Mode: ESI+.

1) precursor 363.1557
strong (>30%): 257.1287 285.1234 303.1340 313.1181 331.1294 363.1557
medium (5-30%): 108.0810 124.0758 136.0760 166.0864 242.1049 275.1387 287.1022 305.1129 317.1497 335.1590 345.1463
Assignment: Likely formula C18H22N2O6 ([M+H]+, ion C18H23N2O6+). (p = 0.94). It comes off at 2.4 min.
Annotated peaks: 108.0810 = C7H10N+; 124.0758 = C7H10NO+; 136.0760 = C8H10NO+; 166.0864 = C9H12NO2+; 257.1287 = C15H17N2O2+; 275.1387 = C15H19N2O3+ loss of C3H4O3; 285.1234 = C16H17N2O3+ loss of C2H6O3; 287.1022 = C15H15N2O4+ loss of C3H8O2; 303.1340 = C16H19N2O4+ loss of C2H4O2; 305.1129 = C15H17N2O5+ loss of C3H6O; 313.1181 = C17H17N2O4+ loss of CH6O2; 317.1497 = C17H21N2O4+ loss of CH2O2; 331.1294 = C17H19N2O5+ loss of CH4O; 363.1557 = C18H23N2O6+ precursor

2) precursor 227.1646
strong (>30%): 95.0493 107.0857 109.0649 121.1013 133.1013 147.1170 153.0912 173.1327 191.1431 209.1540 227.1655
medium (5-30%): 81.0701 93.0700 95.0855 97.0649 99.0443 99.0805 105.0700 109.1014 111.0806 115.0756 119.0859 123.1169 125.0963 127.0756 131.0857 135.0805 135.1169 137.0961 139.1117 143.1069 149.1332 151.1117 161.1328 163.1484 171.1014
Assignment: Composition C13H23O3+; not identified further. (p = 1.00). It comes off at 2.4 min.
Annotated peaks: 81.0701 = C6H9+; 93.0700 = C7H9+; 95.0493 = C6H7O+; 95.0855 = C7H11+; 97.0649 = C6H9O+; 99.0443 = C5H7O2+; 99.0805 = C6H11O+; 105.0700 = C8H9+; 107.0857 = C8H11+; 109.0649 = C7H9O+; 109.1014 = C8H13+; 111.0806 = C7H11O+; 115.0756 = C6H11O2+; 119.0859 = C9H11+; 121.1013 = C9H13+; 123.1169 = C9H15+; 125.0963 = C8H13O+; 127.0756 = C7H11O2+; 131.0857 = C10H11+ loss of C3H12O3; 133.1013 = C10H13+ loss of C3H10O3; 135.1169 = C10H15+ loss of C3H8O3; 137.0961 = C9H13O+ loss of C4H10O2; 139.1117 = C9H15O+ loss of C4H8O2; 143.1069 = C8H15O2+ loss of C5H8O; 147.1170 = C11H15+ loss of C2H8O3; 149.1332 = C11H17+ loss of C2H6O3; 151.1117 = C10H15O+ loss of C3H8O2; 153.0912 = C9H13O2+ loss of C4H10O; 161.1328 = C12H17+ loss of CH6O3; 163.1484 = C12H19+ loss of CH2O2 + H2O; 171.1014 = C9H15O3+ loss of C4H8; 173.1327 = C13H17+ loss of 3 H2O; 191.1431 = C13H19O+ loss of 2 H2O; 209.1540 = C13H21O2+ loss of H2O; 227.1655 = C13H23O3+ precursor

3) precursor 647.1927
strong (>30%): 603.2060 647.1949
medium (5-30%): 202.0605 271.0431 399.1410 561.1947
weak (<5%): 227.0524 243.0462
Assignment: Likely formula C29H36O15 ([M+Na]+, ion C29H36NaO15+). (p = 0.92). It comes off at 2.4 min.
Annotated peaks: 227.0524 = C8H12NaO6+; 271.0431 = C9H12NaO8+; 399.1410 = C20H24NaO7+; 561.1947 = C26H34NaO12+ loss of C3H2O3; 603.2060 = C28H36NaO13+ loss of CO2; 647.1949 = C29H36NaO15+ precursor
Possible structures for C29H36O15 [M+Na]+ (probability): COc1cc(C=CCO)ccc1OC(CO)C(O)c1ccc(OC2OC(COC(=O)CC(=O)O)C(O)C(O)C2O)c(OC)c1 (in silico): 0.15; other: 0.85

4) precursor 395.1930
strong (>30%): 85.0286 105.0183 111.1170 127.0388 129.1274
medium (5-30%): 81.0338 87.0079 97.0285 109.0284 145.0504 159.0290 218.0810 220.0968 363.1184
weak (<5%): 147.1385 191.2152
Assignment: Likely formula C17H30O10 ([M+H]+, ion C17H31O10+). (p = 0.97). It comes off at 2.5 min.
Annotated peaks: 81.0338 = C5H5O+; 85.0286 = C4H5O2+; 87.0079 = C3H3O3+; 97.0285 = C5H5O2+; 105.0183 = C3H5O4+; 109.0284 = C6H5O2+; 111.1170 = C8H15+; 127.0388 = C6H7O3+; 129.1274 = C8H17O+; 145.0504 = C6H9O4+; 147.1385 = C8H19O2+; 159.0290 = C6H7O5+

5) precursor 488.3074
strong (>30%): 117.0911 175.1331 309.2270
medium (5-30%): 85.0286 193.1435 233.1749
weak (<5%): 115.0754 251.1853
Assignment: Likely formula C21H42O11 ([M+NH4]+, ion C21H46NO11+). (p = 0.99). It comes off at 2.5 min.
Annotated peaks: 85.0286 = C4H5O2+; 115.0754 = C6H11O2+; 117.0911 = C6H13O2+; 175.1331 = C9H19O3+; 193.1435 = C9H21O4+; 233.1749 = C12H25O4+; 251.1853 = C12H27O5+; 309.2270 = C15H33O6+
Possible structures for C21H42O11 [M+NH4]+ (probability): CC(O)COC(C)COC(C)COC(C)COC(C)COC1OC(CO)C(O)C(O)C1O (in silico): 0.07; CC(CO)OCC(C)OCC(C)OCC(C)OCC(C)OC1OC(CO)C(O)C(O)C1O (in silico): 0.06; other: 0.87

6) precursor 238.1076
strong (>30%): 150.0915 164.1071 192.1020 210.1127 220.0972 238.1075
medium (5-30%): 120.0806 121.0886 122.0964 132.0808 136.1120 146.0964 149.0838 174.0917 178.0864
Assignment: Likely formula C12H15NO4 ([M+H]+, ion C12H16NO4+). (p = 0.86). It comes off at 2.6 min.
Annotated peaks: 120.0806 = C8H10N+; 121.0886 = C8H11N+•; 122.0964 = C8H12N+; 132.0808 = C9H10N+; 136.1120 = C9H14N+; 146.0964 = C10H12N+ loss of C2H4O4; 149.0838 = C9H11NO+•; 150.0915 = C9H12NO+ loss of C3H4O3; 164.1071 = C10H14NO+ loss of C2H2O3; 174.0917 = C11H12NO+ loss of CH2O2 + H2O; 178.0864 = C10H12NO2+ loss of C2H4O2; 192.1020 = C11H14NO2+ loss of CH2O2; 210.1127 = C11H16NO3+ loss of CO; 220.0972 = C12H14NO3+ loss of H2O; 238.1075 = C12H16NO4+ precursor

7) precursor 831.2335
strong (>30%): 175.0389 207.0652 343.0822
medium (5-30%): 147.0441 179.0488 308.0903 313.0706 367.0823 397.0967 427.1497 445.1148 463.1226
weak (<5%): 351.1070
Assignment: Likely formula C39H42O20 ([M+H]+, ion C39H43O20+). (p = 0.98). It comes off at 2.6 min.
Annotated peaks: 147.0441 = C9H7O2+; 175.0389 = C10H7O3+; 179.0488 = C13H7O+; 207.0652 = C11H11O4+; 313.0706 = C17H13O6+; 343.0822 = C18H15O7+; 351.1070 = C17H19O8+; 367.0823 = C20H15O7+; 397.0967 = C14H21O13+; 427.1497 = C34H19+; 445.1148 = C22H21O10+; 463.1226 = C22H23O11+
Possible structures for C39H42O20 [M+H]+ (probability): 7-O-(6-sinapoylglucosyl)isoscoparin, COc1cc(-c2cc(=O)c3c(O)c(C4OC(CO)C(O)C(O)C4O)c(OC4OC(COC(=O)C=Cc5cc(OC)c(O)c(OC)c5)C(O)C(O)C4O)cc3o2)ccc1O: 0.22; COc1cc(-c2cc(=O)c3c(O)c(C4OC(CO)C(O)C(O)C4OC4OC(COC(=O)C=Cc5cc(OC)c(O)c(OC)c5)C(O)C(O)C4O)c(O)cc3o2)ccc1O (in silico): 0.12; other: 0.66

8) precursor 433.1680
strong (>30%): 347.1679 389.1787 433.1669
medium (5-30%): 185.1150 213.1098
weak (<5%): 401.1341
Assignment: Likely formula C17H30O11 ([M+Na]+, ion C17H30NaO11+). (p = 0.97). It comes off at 2.6 min.
Annotated peaks: 185.1150 = C8H18NaO3+; 213.1098 = C9H18NaO4+; 347.1679 = C14H28NaO8+ loss of C3H2O3; 389.1787 = C16H30NaO9+ loss of CO2; 433.1669 = C17H30NaO11+ precursor

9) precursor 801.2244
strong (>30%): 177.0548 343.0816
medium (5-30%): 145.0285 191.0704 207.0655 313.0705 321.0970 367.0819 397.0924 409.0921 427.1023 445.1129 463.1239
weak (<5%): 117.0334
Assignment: Level 3: related to the [M+H]+ ion of a known compound, COc1cc(C=CC(=O)OC2C(c3c(O)cc4oc(-c5ccc(O)c(OC)c5)cc(=O)c4c3O)OC(CO)C(O)C2OC2OC(CO)C(O)C(O)C2OC2OC(CO)C(O)C(O)C2O)ccc1O, with -C6H10O5 (-162.0528 Da). That gives C38H40O19 ([M+H]+). The formula is firmer than the structure. It comes off at 2.6 min.
Annotated peaks: 117.0334 = C8H5O+; 145.0285 = C9H5O2+; 177.0548 = C10H9O3+; 313.0705 = C17H13O6+; 321.0970 = C16H17O7+; 343.0816 = C18H15O7+; 367.0819 = C20H15O7+; 397.0924 = C21H17O8+; 409.0921 = C22H17O8+; 427.1023 = C22H19O9+; 445.1129 = C22H21O10+; 463.1239 = C22H23O11+

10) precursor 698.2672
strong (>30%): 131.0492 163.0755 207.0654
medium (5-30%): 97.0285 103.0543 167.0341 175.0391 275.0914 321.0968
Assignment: Likely formula C32H40O16 ([M+NH4]+, ion C32H44NO16+). (p = 0.95). It comes off at 2.6 min.
Annotated peaks: 97.0285 = C5H5O2+; 103.0543 = C8H7+; 131.0492 = C9H7O+; 163.0755 = C10H11O2+; 167.0341 = C8H7O4+; 175.0391 = C10H7O3+; 207.0654 = C11H11O4+; 275.0914 = C15H15O5+; 321.0968 = C16H17O7+

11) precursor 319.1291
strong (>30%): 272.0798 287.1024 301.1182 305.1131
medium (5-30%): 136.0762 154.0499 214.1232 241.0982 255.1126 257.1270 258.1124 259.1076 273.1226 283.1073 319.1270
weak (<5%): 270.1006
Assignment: Composition C16H19N2O5+; not identified further. (p = 0.99). It comes off at 2.7 min.
Annotated peaks: 136.0762 = C8H10NO+; 154.0499 = C7H8NO3+; 214.1232 = C14H16NO+; 241.0982 = C14H13N2O2+ loss of C2H6O3; 255.1126 = C15H15N2O2+ loss of CH2O2 + H2O; 258.1124 = C15H16NO3+ loss of CH3NO2; 259.1076 = C14H15N2O3+ loss of C2H4O2; 272.0798 = C14H12N2O4+•; 283.1073 = C16H15N2O3+ loss of 2 H2O; 287.1024 = C15H15N2O4+ loss of CH4O; 301.1182 = C16H17N2O4+ loss of H2O; 305.1131 = C15H17N2O5+ loss of CH2; 319.1270 = C16H19N2O5+ precursor

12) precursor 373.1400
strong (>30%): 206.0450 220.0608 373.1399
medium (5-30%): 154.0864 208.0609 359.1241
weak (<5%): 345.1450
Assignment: Tentative composition C19H21N2O6+. (p = 0.83). It comes off at 2.7 min.
Annotated peaks: 154.0864 = C8H12NO2+; 206.0450 = C10H8NO4+; 208.0609 = C10H10NO4+; 220.0608 = C11H10NO4+; 345.1450 = C18H21N2O5+ loss of CO; 359.1241 = C18H19N2O6+ loss of CH2; 373.1399 = C19H21N2O6+ precursor

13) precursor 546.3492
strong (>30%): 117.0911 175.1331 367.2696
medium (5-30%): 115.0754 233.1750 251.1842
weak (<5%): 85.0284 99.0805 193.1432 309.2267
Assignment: Likely formula C24H48O12 ([M+NH4]+, ion C24H52NO12+). (p = 0.95). It comes off at 2.8 min.
Annotated peaks: 85.0284 = C4H5O2+; 99.0805 = C6H11O+; 115.0754 = C6H11O2+; 117.0911 = C6H13O2+; 175.1331 = C9H19O3+; 193.1432 = C9H21O4+; 233.1750 = C12H25O4+; 309.2267 = C15H33O6+; 367.2696 = C18H39O7+
Possible structures for C24H48O12 [M+NH4]+ (probability): CC(CO)OCC(C)OCC(C)OCC(C)OCC(C)OCC(C)OC1OC(CO)C(O)C(O)C1O (in silico): 0.08; CC(O)COC(C)COC(C)COC(C)COC(C)COC(C)COC1OC(CO)C(O)C(O)C1O (in silico): 0.08; other: 0.84

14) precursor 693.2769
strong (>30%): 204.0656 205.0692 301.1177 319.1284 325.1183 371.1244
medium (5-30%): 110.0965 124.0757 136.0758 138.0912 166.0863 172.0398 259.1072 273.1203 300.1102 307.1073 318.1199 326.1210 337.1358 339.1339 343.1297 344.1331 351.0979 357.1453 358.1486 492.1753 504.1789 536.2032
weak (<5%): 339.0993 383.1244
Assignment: Likely formula C35H40N4O11 ([M+H]+, ion C35H41N4O11+). (p = 0.93). It comes off at 2.9 min.
Annotated peaks: 110.0965 = C7H12N+; 124.0757 = C7H10NO+; 136.0758 = C8H10NO+; 138.0912 = C8H12NO+; 166.0863 = C9H12NO2+; 172.0398 = C10H6NO2+; 204.0656 = C11H10NO3+; 259.1072 = C14H15N2O3+; 273.1203 = C10H17N4O5+; 300.1102 = C16H16N2O4+•; 301.1177 = C16H17N2O4+; 307.1073 = C18H15N2O3+; 318.1199 = C13H20NO8+; 319.1284 = C16H19N2O5+; 325.1183 = C18H17N2O4+; 337.1358 = C11H21N4O8+; 339.1339 = C19H19N2O4+; 343.1297 = C18H19N2O5+; 351.0979 = C19H15N2O5+; 357.1453 = C19H21N2O5+; 371.1244 = C19H19N2O6+; 383.1244 = C20H19N2O6+; 492.1753 = C26H26N3O7+; 536.2032 = C28H30N3O8+

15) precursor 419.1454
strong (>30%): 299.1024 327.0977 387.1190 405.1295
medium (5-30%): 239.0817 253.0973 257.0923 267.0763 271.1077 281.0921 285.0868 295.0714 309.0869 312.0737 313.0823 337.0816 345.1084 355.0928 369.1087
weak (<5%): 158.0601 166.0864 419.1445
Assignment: Tentative composition C20H23N2O8+. (p = 0.63). It comes off at 2.9 min.
Annotated peaks: 158.0601 = C10H8NO+; 166.0864 = C9H12NO2+; 239.0817 = C14H11N2O2+; 253.0973 = C15H13N2O2+; 257.0923 = C14H13N2O3+; 267.0763 = C15H11N2O3+; 271.1077 = C15H15N2O3+; 281.0921 = C16H13N2O3+; 285.0868 = C15H13N2O4+; 299.1024 = C16H15N2O4+; 309.0869 = C17H13N2O4+; 312.0737 = C16H12N2O5+•; 313.0823 = C16H13N2O5+; 327.0977 = C17H15N2O5+ loss of C3H8O3; 337.0816 = C18H13N2O5+ loss of C2H10O3; 345.1084 = C17H17N2O6+ loss of C3H6O2; 355.0928 = C18H15N2O6+ loss of C2H8O2; 369.1087 = C19H17N2O6+ loss of CH6O2; 387.1190 = C19H19N2O7+ loss of CH4O; 405.1295 = C19H21N2O8+ loss of CH2; 419.1445 = C20H23N2O8+ precursor

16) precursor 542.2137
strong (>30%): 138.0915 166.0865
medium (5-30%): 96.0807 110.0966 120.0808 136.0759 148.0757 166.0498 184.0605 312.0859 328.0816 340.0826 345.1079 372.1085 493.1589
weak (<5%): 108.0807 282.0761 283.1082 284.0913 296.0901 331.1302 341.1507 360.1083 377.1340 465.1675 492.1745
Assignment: Likely formula C27H31N3O9 ([M+H]+, ion C27H32N3O9+). (p = 0.95). It comes off at 3.0 min.
Annotated peaks: 96.0807 = C6H10N+; 108.0807 = C7H10N+; 110.0966 = C7H12N+; 120.0808 = C8H10N+; 136.0759 = C8H10NO+; 138.0915 = C8H12NO+; 148.0757 = C9H10NO+; 166.0498 = C8H8NO3+; 166.0865 = C9H12NO2+; 184.0605 = C8H10NO4+; 282.0761 = C16H12NO4+; 283.1082 = C16H15N2O3+; 284.0913 = C16H14NO4+; 312.0859 = C17H14NO5+; 328.0816 = C17H14NO6+; 331.1302 = C17H19N2O5+; 340.0826 = C18H14NO6+; 341.1507 = C19H21N2O4+; 345.1079 = C17H17N2O6+; 360.1083 = C18H18NO7+; 372.1085 = C19H18NO7+; 377.1340 = C18H21N2O7+; 465.1675 = C25H25N2O7+ loss of C2H7NO2

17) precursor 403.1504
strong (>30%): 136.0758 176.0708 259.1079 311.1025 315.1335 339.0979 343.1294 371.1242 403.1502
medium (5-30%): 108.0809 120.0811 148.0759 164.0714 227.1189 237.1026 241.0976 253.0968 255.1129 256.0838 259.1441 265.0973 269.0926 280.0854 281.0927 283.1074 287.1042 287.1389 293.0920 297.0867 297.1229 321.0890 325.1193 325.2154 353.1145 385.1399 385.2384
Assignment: Composition C20H23N2O7+; not identified further. (p = 0.95). It comes off at 3.0 min.
Annotated peaks: 108.0809 = C7H10N+; 120.0811 = C8H10N+; 136.0758 = C8H10NO+; 148.0759 = C9H10NO+; 164.0714 = C9H10NO2+; 176.0708 = C10H10NO2+; 227.1189 = C14H15N2O+; 237.1026 = C15H13N2O+; 241.0976 = C14H13N2O2+; 253.0968 = C15H13N2O2+; 255.1129 = C15H15N2O2+; 259.1079 = C14H15N2O3+; 259.1441 = C15H19N2O2+; 265.0973 = C16H13N2O2+; 269.0926 = C15H13N2O3+; 280.0854 = C16H12N2O3+•; 281.0927 = C16H13N2O3+; 283.1074 = C16H15N2O3+; 287.1389 = C16H19N2O3+; 293.0920 = C17H13N2O3+; 297.0867 = C16H13N2O4+; 297.1229 = C17H17N2O3+; 311.1025 = C17H15N2O4+ loss of C3H8O3; 315.1335 = C17H19N2O4+ loss of C3H4O3; 325.1193 = C18H17N2O4+ loss of C2H6O3; 339.0979 = C18H15N2O5+ loss of C2H8O2; 343.1294 = C18H19N2O5+ loss of C2H4O2; 353.1145 = C19H17N2O5+ loss of CH6O2; 371.1242 = C19H19N2O6+ loss of CH4O; 385.1399 = C20H21N2O6+ loss of H2O; 403.1502 = C20H23N2O7+ precursor

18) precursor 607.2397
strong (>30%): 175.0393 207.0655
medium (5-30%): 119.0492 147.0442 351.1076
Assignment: Composition C30H39O13+; not identified further. (p = 0.98). It comes off at 3.1 min.
Annotated peaks: 119.0492 = C8H7O+; 147.0442 = C9H7O2+; 175.0393 = C10H7O3+; 207.0655 = C11H11O4+; 351.1076 = C17H19O8+

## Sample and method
Sample origin: Cucumis melo
Instrument: Q Exactive
Run details: material: leaf 6; treatment: Pseudomonas 3610
Study: bacterized plants
Repository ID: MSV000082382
